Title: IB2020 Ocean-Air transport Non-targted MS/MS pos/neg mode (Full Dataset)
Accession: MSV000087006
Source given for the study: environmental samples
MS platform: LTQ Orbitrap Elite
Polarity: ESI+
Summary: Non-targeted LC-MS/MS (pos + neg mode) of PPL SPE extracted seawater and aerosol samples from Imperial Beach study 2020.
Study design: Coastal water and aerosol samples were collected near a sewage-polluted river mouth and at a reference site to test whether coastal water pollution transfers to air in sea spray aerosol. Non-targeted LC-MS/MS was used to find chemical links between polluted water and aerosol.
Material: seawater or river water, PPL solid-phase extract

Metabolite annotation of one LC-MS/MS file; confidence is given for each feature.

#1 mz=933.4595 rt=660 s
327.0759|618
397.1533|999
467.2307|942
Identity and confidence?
No annotation.

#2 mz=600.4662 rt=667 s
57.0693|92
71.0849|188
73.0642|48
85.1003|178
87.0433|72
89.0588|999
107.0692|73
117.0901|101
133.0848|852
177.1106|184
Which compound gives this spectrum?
C30H62O10, seen as [M+NH4]+. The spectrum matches Polidocanol, CCCCCCCCCCCCOCCOCCOCCOCCOCCOCCOCCOCCOCCO (MSI level 2). Chain isomers are possible.
Peak formulas, by exact mass: m/z 57.0693 C4H9+; m/z 71.0849 C5H11+; m/z 73.0642 C4H9O+; m/z 85.1003 C6H13+; m/z 87.0433 C4H7O2+; m/z 89.0588 C4H9O2+; m/z 107.0692 C4H11O3+; m/z 117.0901 C6H13O2+; m/z 133.0848 C6H13O3+; m/z 177.1106 C8H17O4+

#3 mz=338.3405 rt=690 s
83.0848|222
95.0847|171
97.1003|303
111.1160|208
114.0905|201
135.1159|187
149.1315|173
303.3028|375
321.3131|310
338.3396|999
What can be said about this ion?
FA 22:1 amide, C22H43NO, [M+H]+ (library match). Class: fatty acid amide.
Peak formulas, by exact mass: m/z 83.0848 C6H11+; m/z 95.0847 C7H11+; m/z 97.1003 C7H13+; m/z 111.1160 C8H15+; m/z 114.0905 C6H12NO+; m/z 135.1159 C10H15+; m/z 149.1315 C11H17+; m/z 303.3028 C22H39+; m/z 321.3131 C22H41O+; m/z 338.3396 precursor

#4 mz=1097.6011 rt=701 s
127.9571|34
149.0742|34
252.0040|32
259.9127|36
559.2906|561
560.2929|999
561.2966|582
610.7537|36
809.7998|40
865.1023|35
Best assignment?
Not annotated.

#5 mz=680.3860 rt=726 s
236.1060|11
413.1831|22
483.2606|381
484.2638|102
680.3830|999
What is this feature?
No annotation.

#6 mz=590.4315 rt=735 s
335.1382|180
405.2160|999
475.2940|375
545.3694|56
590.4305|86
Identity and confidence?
Unassigned.

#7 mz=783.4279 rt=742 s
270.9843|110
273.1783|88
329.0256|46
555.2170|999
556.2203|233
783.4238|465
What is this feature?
Unassigned.

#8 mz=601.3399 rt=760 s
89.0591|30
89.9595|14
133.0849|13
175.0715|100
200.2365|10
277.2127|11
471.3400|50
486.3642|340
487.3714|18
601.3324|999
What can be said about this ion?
No annotation.

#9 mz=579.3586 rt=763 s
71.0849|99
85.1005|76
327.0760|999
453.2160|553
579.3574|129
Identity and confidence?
Ion C36H52O4P+, likely [M+H]+ of C36H51O4P; structure open.
Chance of each structure for C36H51O4P [M+H]+: bis(4-nonylphenyl) phenyl phosphate, CCCCCCCCCc1ccc(OP(=O)(Oc2ccccc2)Oc2ccc(CCCCCCCCC)cc2)cc1: 0.05; bis(2-nonylphenyl) phenyl phosphate, CCCCCCCCCc1ccccc1OP(=O)(Oc1ccccc1)Oc1ccccc1CCCCCCCCC: 0.05; not listed: 0.90
Peak formulas, by exact mass: m/z 71.0849 C5H11+; m/z 85.1005 C6H13+; m/z 327.0760 C18H16O4P+; m/z 453.2160 C27H34O4P+; m/z 579.3574 precursor

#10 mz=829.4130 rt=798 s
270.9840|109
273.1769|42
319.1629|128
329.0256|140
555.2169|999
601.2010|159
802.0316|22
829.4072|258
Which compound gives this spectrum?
Not annotated.

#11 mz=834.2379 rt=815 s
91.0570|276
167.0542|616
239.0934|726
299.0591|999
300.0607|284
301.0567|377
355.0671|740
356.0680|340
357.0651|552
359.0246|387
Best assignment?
Not annotated.

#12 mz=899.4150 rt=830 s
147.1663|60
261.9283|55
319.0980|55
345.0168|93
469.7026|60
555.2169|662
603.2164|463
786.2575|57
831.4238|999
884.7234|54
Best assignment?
Unknown.

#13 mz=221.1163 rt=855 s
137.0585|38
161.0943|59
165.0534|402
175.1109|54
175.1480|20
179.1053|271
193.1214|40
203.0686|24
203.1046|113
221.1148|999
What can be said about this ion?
Ion formula C13H17O3+; adduct and structure open.
Peak formulas, by exact mass: m/z 137.0585 C8H9O2+; m/z 161.0943 C11H13O+; m/z 165.0534 C9H9O3+; m/z 175.1109 C12H15O+; m/z 179.1053 C11H15O2+; m/z 193.1214 C12H17O2+; m/z 203.1046 C13H15O2+; m/z 221.1148 precursor

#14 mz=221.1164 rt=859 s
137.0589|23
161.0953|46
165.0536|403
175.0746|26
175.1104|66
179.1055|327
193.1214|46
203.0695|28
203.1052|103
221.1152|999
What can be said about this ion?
Ion formula C13H17O3+; adduct and structure open.
Peak formulas, by exact mass: m/z 137.0589 C8H9O2+; m/z 161.0953 C11H13O+; m/z 165.0536 C9H9O3+; m/z 175.0746 C11H11O2+; m/z 175.1104 C12H15O+; m/z 179.1055 C11H15O2+; m/z 193.1214 C12H17O2+; m/z 203.1052 C13H15O2+; m/z 221.1152 precursor

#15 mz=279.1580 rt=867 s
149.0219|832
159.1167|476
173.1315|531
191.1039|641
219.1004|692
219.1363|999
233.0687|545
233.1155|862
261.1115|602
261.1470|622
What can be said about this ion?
Ion formula C16H23O4+; adduct and structure open.
Peak formulas, by exact mass: m/z 149.0219 C8H5O3+; m/z 173.1315 C13H17+; m/z 219.1004 C13H15O3+; m/z 219.1363 C14H19O2+; m/z 233.1155 C14H17O3+; m/z 261.1470 C16H21O3+

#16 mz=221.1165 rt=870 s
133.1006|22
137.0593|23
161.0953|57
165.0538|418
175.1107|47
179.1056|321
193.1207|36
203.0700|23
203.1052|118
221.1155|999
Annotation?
Ion formula C13H17O3+; adduct and structure open.
Peak formulas, by exact mass: m/z 133.1006 C10H13+; m/z 137.0593 C8H9O2+; m/z 161.0953 C11H13O+; m/z 165.0538 C9H9O3+; m/z 175.1107 C12H15O+; m/z 179.1056 C11H15O2+; m/z 193.1207 C12H17O2+; m/z 203.1052 C13H15O2+; m/z 221.1155 precursor

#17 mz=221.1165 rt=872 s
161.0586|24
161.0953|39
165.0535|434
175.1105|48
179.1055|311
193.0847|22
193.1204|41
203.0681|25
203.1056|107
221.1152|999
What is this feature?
Ion formula C13H17O3+; adduct and structure open.
Peak formulas, by exact mass: m/z 161.0586 C10H9O2+; m/z 161.0953 C11H13O+; m/z 165.0535 C9H9O3+; m/z 175.1105 C12H15O+; m/z 179.1055 C11H15O2+; m/z 193.0847 C11H13O3+; m/z 193.1204 C12H17O2+; m/z 203.1056 C13H15O2+; m/z 221.1152 precursor

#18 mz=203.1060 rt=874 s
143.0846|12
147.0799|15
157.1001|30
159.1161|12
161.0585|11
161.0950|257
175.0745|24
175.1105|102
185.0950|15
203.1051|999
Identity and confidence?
Ion formula C13H15O2+; adduct and structure open.
Peak formulas, by exact mass: m/z 143.0846 C11H11+; m/z 147.0799 C10H11O+; m/z 157.1001 C12H13+; m/z 159.1161 C12H15+; m/z 161.0585 C10H9O2+; m/z 161.0950 C11H13O+; m/z 175.0745 C11H11O2+; m/z 175.1105 C12H15O+; m/z 185.0950 C13H13O+; m/z 203.1051 precursor

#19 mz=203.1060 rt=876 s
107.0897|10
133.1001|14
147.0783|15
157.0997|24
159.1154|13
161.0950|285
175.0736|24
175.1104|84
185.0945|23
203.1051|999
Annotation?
Ion formula C13H15O2+; adduct and structure open.
Peak formulas, by exact mass: m/z 133.1001 C10H13+; m/z 157.0997 C12H13+; m/z 159.1154 C12H15+; m/z 161.0950 C11H13O+; m/z 175.0736 C11H11O2+; m/z 175.1104 C12H15O+; m/z 185.0945 C13H13O+; m/z 203.1051 precursor

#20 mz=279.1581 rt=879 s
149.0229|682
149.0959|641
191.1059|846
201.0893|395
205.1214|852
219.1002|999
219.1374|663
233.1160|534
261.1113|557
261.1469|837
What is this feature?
Ion formula C16H23O4+; adduct and structure open.
Peak formulas, by exact mass: m/z 149.0229 C8H5O3+; m/z 149.0959 C10H13O+; m/z 191.1059 C12H15O2+; m/z 201.0893 C13H13O2+; m/z 205.1214 C13H17O2+; m/z 219.1002 C13H15O3+; m/z 233.1160 C14H17O3+; m/z 261.1469 C16H21O3+
